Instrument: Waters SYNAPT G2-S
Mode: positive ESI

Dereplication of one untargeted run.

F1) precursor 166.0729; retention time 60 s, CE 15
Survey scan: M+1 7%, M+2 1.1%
107.024 67 C5H3N2O+ loss of CH5N3
109.051 14
109.065 10
109.078 16
110.035 210 C4H4N3O+ loss of C2H4N2
111.032 16
116.931 12
119.052 10
121.030 13
121.051 49 C5H5N4+ loss of CH3NO
121.080 16
123.066 11
124.051 325 C5H6N3O+ loss of CH2N2
125.055 28
126.030 23
135.029 28
141.042 43
142.828 11
147.043 15
148.063 16
149.046 999 C6H5N4O+ loss of NH3
150.050 105
151.040 10
151.049 15
151.063 12
152.010 10
166.074 507 precursor
Interpretation: Ion C6H8N5O+, likely [M+H]+ of C6H7N5O; structure open. Confidence 1.00.
Structure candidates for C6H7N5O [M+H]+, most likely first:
0.28 1-Methylguanine, Cn1c(N)nc2nc[nH]c2c1=O
0.06 7-MeG, Cn1cnc2nc(N)nc(O)c21
0.05 2-amino-9-methanidyl-1,9-dihydropurin-9-ium-6-one, [CH2-][NH+]1C=Nc2c1nc(N)[nH]c2=O
0.61 other

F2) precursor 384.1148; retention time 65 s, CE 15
100.076 41
110.072 385
119.036 25 C5H3N4+
122.073 30
136.063 370 C5H6N5+
136.087 78
144.101 26
148.059 57
152.081 25
152.086 27
156.062 34
156.079 241
157.078 27
162.061 46
162.075 315
162.081 200
163.080 54
164.084 26
165.077 46
165.090 24
188.058 376
189.057 26
191.005 42
192.052 170 C7H6N5O2+ loss of C7H12O6
208.074 24
216.050 28
217.056 45
225.099 36
234.061 99
234.069 56
252.073 999 C9H10N5O4+ loss of C5H8O4
253.077 113
254.073 26
349.155 27
366.174 27
384.110 23
Interpretation: Tentative: S-N6-succinyladenosine (C14H17N5O8, [M+H]+), O=C(O)CC(Nc1ncnc2c1ncn2C1OC(CO)C(O)C1O)C(=O)O, or a close isomer.

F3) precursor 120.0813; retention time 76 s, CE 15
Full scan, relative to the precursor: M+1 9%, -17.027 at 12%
102.046 111
103.056 999 C8H7+ loss of NH3
104.058 115
118.067 86
120.078 110
120.082 258 precursor
Interpretation: Ion formula C8H10N+; adduct and structure open. Possibly formed in the source. Confidence 1.00.

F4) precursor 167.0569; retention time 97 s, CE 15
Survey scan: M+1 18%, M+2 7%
103.055 33
107.031 15
108.080 37
110.032 22
110.037 28
122.035 15
122.039 30
124.051 999 C5H6N3O+ loss of HNCO
124.956 15
125.051 11
125.056 32
129.012 25
135.026 11
135.036 14
149.047 81 C6H5N4O+ loss of H2O
150.031 261 C6H4N3O2+ loss of NH3
151.033 38
156.066 12
167.056 225 precursor
Interpretation: Ion C6H7N4O2+, likely [M+H]+ of C6H6N4O2; structure open. Confidence 0.97.
Structure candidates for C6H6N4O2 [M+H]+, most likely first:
0.12 7-methylxanthine, Cn1cnc2nc(O)nc(O)c21
0.05 Cn1c(O)nc(O)c2ncnc1-2 (in silico)
0.83 other

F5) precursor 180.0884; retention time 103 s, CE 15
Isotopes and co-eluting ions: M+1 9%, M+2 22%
107.036 38 C4H3N4+ loss of C3H7NO
108.047 21
108.068 25
109.027 21
109.074 38
109.078 32
110.036 349 C4H4N3O+ loss of C3H6N2
114.045 18
122.035 25
122.059 127
122.063 25
123.058 21
124.074 42
124.079 59
133.076 20
135.031 749 C5H3N4O+ loss of C2H7N
136.032 21
136.037 96
136.077 50
137.046 36 C5H5N4O+ loss of C2H5N
137.082 150 C6H9N4+ loss of HNCO
137.106 20
138.070 26
146.060 21
147.053 75
147.059 25
148.039 47
151.025 27
154.067 37
156.080 20
162.079 61
163.062 102 C7H7N4O+ loss of NH3
164.109 25
165.067 97
178.071 29
180.088 999 precursor
Interpretation: Ion C7H10N5O+, likely [M+H]+ of C7H9N5O; structure open. Confidence 0.95.
Structure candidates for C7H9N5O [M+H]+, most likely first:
0.26 CN(C)c1nc2nc[nH]c2c(=O)[nH]1
0.03 8-(dimethylamino)-3,7-dihydropurin-2-one, CN(C)c1nc2[nH]c(=O)ncc2[nH]1
0.71 other

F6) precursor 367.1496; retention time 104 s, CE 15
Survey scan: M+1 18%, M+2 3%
118.066 191 C8H8N+
128.063 113
129.070 418 C10H9+
130.066 417 C9H8N+
132.081 268 C9H10N+
142.066 182
143.074 195
144.082 806 C10H10N+
146.060 190 C9H8NO+
154.066 372
155.072 109
156.081 999 C11H10N+
157.086 205
158.097 199 C11H12N+
160.077 299 C10H10NO+
166.066 172 C12H8N+
167.073 226
168.081 555 C12H10N+ loss of C5H13NO7
169.085 115
170.060 810 C11H8NO+ loss of C6H15NO6
180.081 201 C13H10N+ loss of C4H13NO7
182.060 537 C12H8NO+ loss of C5H15NO6
183.067 271
183.091 132 C12H11N2+ loss of C5H12O7
184.076 714 C12H10NO+ loss of C5H13NO6
185.079 118
188.071 246 C11H10NO2+ loss of C6H13NO5
196.077 147 C13H10NO+ loss of C4H13NO6
202.087 324 C12H12NO2+ loss of C5H11NO5
212.071 197
229.099 211 C13H13N2O2+ loss of C4H10O5
230.082 560 C13H12NO3+ loss of C4H11NO4
231.084 98
254.081 109
258.113 144 C15H16NO3+ loss of C2H7NO4
332.114 133 C17H18NO6+ loss of H2O + NH3
Interpretation: C17H22N2O7, [M+H]+: 1-beta-D-Glucopyranosyl-L-tryptophan or an isomer (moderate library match). NC(Cc1cn(C2OC(CO)C(O)C(O)C2O)c2ccccc12)C(=O)O

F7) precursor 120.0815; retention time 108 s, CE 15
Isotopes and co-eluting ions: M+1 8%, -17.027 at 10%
101.135 20
102.047 63
103.055 999 C8H7+ loss of NH3
103.078 11
103.109 14
104.059 126
106.889 13
110.078 18
110.992 14
113.891 15
114.840 11
116.017 10
116.085 12
117.912 14
118.066 225
120.081 600 precursor
Interpretation: Ion formula C8H10N+; adduct and structure open. Confidence 1.00.

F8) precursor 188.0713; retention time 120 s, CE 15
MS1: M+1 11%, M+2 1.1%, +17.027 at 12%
101.039 11 C8H5+ loss of C3H5NO2
115.055 57
116.050 543 C8H6N+ loss of C3H4O2
117.054 60
118.066 101 C8H8N+ loss of C3H2O2
142.066 24
143.073 73
144.045 999 C9H6NO+ loss of C2H4O
144.079 29
145.048 88
146.061 34 C9H8NO+ loss of C2H2O
162.056 196 C9H8NO2+ loss of C2H2
163.060 22
Interpretation: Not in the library, but it fragments like Methyl indole-3-carboxylate (COC(=O)c1c[nH]c2ccccc12) offset by +12.0000 = +C. (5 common, 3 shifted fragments) Likely C11H9NO2, observed as [M+H]+. The formula is firmer than the structure.

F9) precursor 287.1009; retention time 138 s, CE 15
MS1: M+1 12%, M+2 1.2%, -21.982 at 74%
106.027 12
123.053 124 C4H8N2NaO+ loss of C9H8O3
124.038 77 C4H7NNaO2+ loss of C9H9NO2
124.073 11
126.036 22
129.105 12
131.086 26 C10H11+ loss of C3H5N2NaO4
137.142 11
144.011 11
151.049 256 C5H8N2NaO2+ loss of C8H8O2
151.111 16 C10H15O+ loss of C3HN2NaO3
152.032 136 C5H7NNaO3+ loss of C8H9NO
153.037 21
153.056 16 C8H9O3+ loss of C5H7N2NaO
154.056 13
154.066 11
161.059 15 C10H9O2+ loss of C3H7N2NaO2
168.084 23
169.059 47 C5H10N2NaO3+ loss of C8H6O
170.099 11
175.060 16
192.067 14
201.122 15
204.052 44
207.255 14
216.869 15
241.063 19
241.089 16
241.095 26 C12H14N2NaO2+ loss of CH2O2
242.080 140 C12H13NNaO3+ loss of CH3NO
243.085 21
244.084 11
263.081 11
270.074 369 C13H13NNaO4+ loss of NH3
271.075 27
287.101 999 precursor
Interpretation: Best structure, with high confidence: Phenylacetylglutamine, NC(=O)CCC(NC(=O)Cc1ccccc1)C(=O)O (C13H16N2O4, [M+Na]+). Confidence 0.90.
Structure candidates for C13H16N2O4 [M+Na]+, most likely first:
0.90 Phenylacetylglutamine, NC(=O)CCC(NC(=O)Cc1ccccc1)C(=O)O
0.10 other

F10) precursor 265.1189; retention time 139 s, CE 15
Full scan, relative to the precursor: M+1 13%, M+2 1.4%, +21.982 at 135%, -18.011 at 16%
102.056 22
129.067 61 C5H9N2O2+ loss of C8H8O2
130.051 999 C5H8NO3+ from *C(CCC(N)=O)C(=O)O
131.054 62
136.076 128 C8H10NO+ from *NC(=O)Cc1ccccc1
147.077 28
Interpretation: Best structure, with high confidence: Phenylacetylglutamine, NC(=O)CCC(NC(=O)Cc1ccccc1)C(=O)O (C13H16N2O4, [M+H]+). Confidence 0.94.
Structure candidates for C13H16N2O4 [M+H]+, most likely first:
0.94 Phenylacetylglutamine, NC(=O)CCC(NC(=O)Cc1ccccc1)C(=O)O
0.06 other

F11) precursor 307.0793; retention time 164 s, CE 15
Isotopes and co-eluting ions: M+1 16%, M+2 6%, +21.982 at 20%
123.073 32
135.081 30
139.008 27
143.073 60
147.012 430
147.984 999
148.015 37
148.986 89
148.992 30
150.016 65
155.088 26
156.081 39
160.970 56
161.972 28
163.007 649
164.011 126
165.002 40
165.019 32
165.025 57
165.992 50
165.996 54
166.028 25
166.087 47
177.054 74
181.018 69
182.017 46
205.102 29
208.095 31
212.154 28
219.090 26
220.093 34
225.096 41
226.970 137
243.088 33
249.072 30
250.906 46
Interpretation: Unassigned.

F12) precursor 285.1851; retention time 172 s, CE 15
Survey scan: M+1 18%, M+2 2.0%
105.072 415
107.087 140 C8H11+ loss of C11H14O2
115.054 248 C9H7+ loss of C10H18O2
117.069 219 C9H9+ loss of C10H16O2
119.086 426 C9H11+ loss of C10H14O2
128.062 436
129.070 449 C10H9+ loss of C9H16O2
130.065 183
130.073 200
131.086 256 C10H11+ loss of C9H14O2
141.068 285
141.074 352
142.077 259
143.087 484 C11H11+ loss of C8H14O2
145.102 534 C11H13+ loss of C8H12O2
147.984 369
153.069 244 C12H9+ loss of C7H16O2
153.074 187
154.078 269
155.086 635 C12H11+ loss of C7H14O2
155.090 151
157.100 173 C12H13+ loss of C7H12O2
159.116 283 C12H15+ loss of C7H10O2
163.012 166
165.069 199
166.077 240
169.100 283 C13H13+ loss of C6H12O2
179.087 158
181.102 214 C14H13+ loss of C5H12O2
182.112 264
183.118 680 C14H15+ loss of C5H10O2
197.133 592 C15H17+ loss of C4H8O2
211.150 536 C16H19+ loss of C3H6O2
229.096 218
239.181 999 C18H23+ loss of CH2O2
285.185 669 precursor
Interpretation: Ion formula C19H25O2+; adduct and structure open. Confidence 1.00.

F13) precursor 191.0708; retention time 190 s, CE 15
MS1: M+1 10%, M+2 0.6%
101.040 108 C8H5+ loss of C3H6O3
102.048 101
103.051 120
103.055 193 C8H7+ loss of C3H4O3
104.025 129
105.034 442 C7H5O+ loss of C4H6O2
105.072 193
106.072 68
108.051 96
109.067 122
115.058 75
117.034 221 C8H5O+ loss of C3H6O2
118.041 313
119.050 999 C8H7O+ loss of C3H4O2
120.056 274
121.065 66 C8H9O+ loss of C3H2O2
127.055 81 C10H7+ loss of CH2O2 + H2O
131.049 102 C9H7O+ loss of C2H4O2
131.085 108
132.058 580
132.938 125
133.029 394 C8H5O2+ loss of C3H6O
133.065 77 C9H9O+ loss of C2H2O2
133.102 80
146.977 66
147.043 505 C9H7O2+ loss of C2H4O
148.052 522
149.055 68
149.109 129
160.049 67
160.056 164
163.077 871 C10H11O2+ loss of CO
164.083 105
176.052 140
178.078 75
191.073 272 precursor
Interpretation: Ion formula C11H11O3+; adduct and structure open. Confidence 1.00.

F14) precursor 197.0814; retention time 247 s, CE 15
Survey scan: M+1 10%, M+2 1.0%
105.034 92 C7H5O+ loss of C3H8O3
108.058 71
109.060 71
111.045 631 C6H7O2+ loss of C4H6O2
115.057 184
124.951 102
128.064 146
128.984 95
134.097 177
135.045 163 C8H7O2+ loss of C2H6O2
136.049 527
137.055 143
139.040 482 C7H7O3+ loss of C3H6O
141.071 78
145.065 75
150.034 99
151.044 71
151.077 523
152.079 95
153.049 146
153.056 78 C8H9O3+ loss of C2H4O
154.064 999
155.070 109 C8H11O3+ loss of C2H2O
158.192 71
159.116 132
161.031 92
163.038 184 C9H7O3+ loss of CH6O
164.051 78
165.053 139
167.034 133 C8H7O4+ loss of C2H6
169.084 75
171.087 75
181.050 245 C9H9O4+ loss of CH4
182.055 324
182.060 206
197.081 336 precursor
Interpretation: Ion formula C10H13O4+; adduct and structure open. Confidence 0.96.
Structure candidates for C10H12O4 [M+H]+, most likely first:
0.07 4,5-dimethoxy-3,6-dimethylcyclohexa-3,5-diene-1,2-dione, COC1=C(C)C(=O)C(=O)C(C)=C1OC
0.04 p-Benzoquinone, 2,5-dimethoxy-3,6-dimethyl-, COC1=C(C)C(=O)C(OC)=C(C)C1=O
0.89 other

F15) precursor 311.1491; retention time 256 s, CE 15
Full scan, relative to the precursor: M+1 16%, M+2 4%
105.071 946 C8H9+
107.086 999 C8H11+
108.089 110
115.056 168 C9H7+ loss of C7H16O6
117.071 200 C9H9+ loss of C7H14O6
119.086 390 C9H11+ loss of C7H12O6
121.102 120 C9H13+ loss of C7H10O6
128.062 270
129.070 183 C10H9+ loss of C6H14O6
131.086 348 C10H11+ loss of C6H12O6
133.102 279 C10H13+ loss of C6H10O6
135.082 140
135.118 325 C10H15+ loss of C6H8O6
141.070 253 C11H9+ loss of C5H14O6
143.086 142 C11H11+ loss of C5H12O6
144.095 108
145.066 132 C10H9O+ loss of C6H14O5
145.102 270 C11H13+ loss of C5H10O6
147.118 230 C11H15+ loss of C5H8O6
155.088 114
157.103 108
159.079 136 C11H11O+ loss of C5H12O5
159.117 271 C12H15+ loss of C4H8O6
161.097 104 C11H13O+ loss of C5H10O5
163.112 106 C11H15O+ loss of C5H8O5
169.066 106 C12H9O+ loss of C4H14O5
177.129 152 C12H17O+ loss of C4H6O5
187.112 149 C13H15O+ loss of C3H8O5
201.128 129 C14H17O+ loss of C2H6O5
205.121 128 C13H17O2+ loss of C3H6O4
229.124 122 C15H17O2+ loss of CH6O4
236.142 280
247.133 159 C15H19O3+ loss of CH2O2 + H2O
257.119 158 C16H17O3+ loss of 3 H2O
275.128 153 C16H19O4+ loss of 2 H2O
293.138 259 C16H21O5+ loss of H2O
Interpretation: Ion C16H23O6+, likely [M+H]+ of C16H22O6; structure open. Confidence 0.89.

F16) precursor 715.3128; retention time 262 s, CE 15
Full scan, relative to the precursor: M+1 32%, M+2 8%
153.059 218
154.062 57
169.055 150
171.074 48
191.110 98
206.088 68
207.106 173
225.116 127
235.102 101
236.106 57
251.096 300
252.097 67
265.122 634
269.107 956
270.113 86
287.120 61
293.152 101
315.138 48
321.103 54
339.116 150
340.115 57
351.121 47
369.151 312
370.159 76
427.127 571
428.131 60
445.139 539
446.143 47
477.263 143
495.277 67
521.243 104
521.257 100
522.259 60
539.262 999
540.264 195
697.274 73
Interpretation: Unassigned.

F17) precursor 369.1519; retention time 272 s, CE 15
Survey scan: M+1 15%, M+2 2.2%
163.001 14
181.011 7
193.120 581 C10H18NaO2+ loss of C6H8O6
194.124 66
199.022 93 C6H8NaO6+ loss of C10H18O2
200.022 7
217.032 28 C6H10NaO7+ loss of C10H16O
235.131 13
369.152 999 precursor
Interpretation: Ion C16H26NaO8+, likely [M+Na]+ of C16H26O8; structure open. Confidence 0.95.

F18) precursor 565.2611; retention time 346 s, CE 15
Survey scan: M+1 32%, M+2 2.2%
141.068 11
209.052 20
217.029 10
253.192 20
260.036 29
331.083 49
332.090 11
371.172 10
371.225 13
388.717 11
389.229 999 C21H34NaO5+ loss of C6H8O6
390.232 191
391.240 38
431.241 24
565.261 232 precursor
Interpretation: Ion C27H42NaO11+, likely [M+Na]+ of C27H42O11; structure open. Confidence 0.98.
Structure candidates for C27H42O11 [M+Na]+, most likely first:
0.21 Cortolone-3-glucuronide, CC12CC(OC3OC(C(=O)O)C(O)C(O)C3O)CCC1CCC1C2C(=O)CC2(C)C1CCC2(O)C(O)CO
0.11 CC12CCC(O)CC1CCC1C2C(O)CC2(C)C1CCC2(O)C(=O)COC1OC(C(=O)O)C(O)C(O)C1O
0.08 CC12CCC(OC3OC(C(=O)O)C(O)C(O)C3O)CC1CCC1C2C(O)CC2(C)C1CCC2(O)C(=O)CO
0.05 CC12CC(=O)C(OC3OC(C(=O)O)C(O)C(O)C3O)CC1CCC1C2C(O)CC2(C)C1CCC2(O)CCO
0.55 other
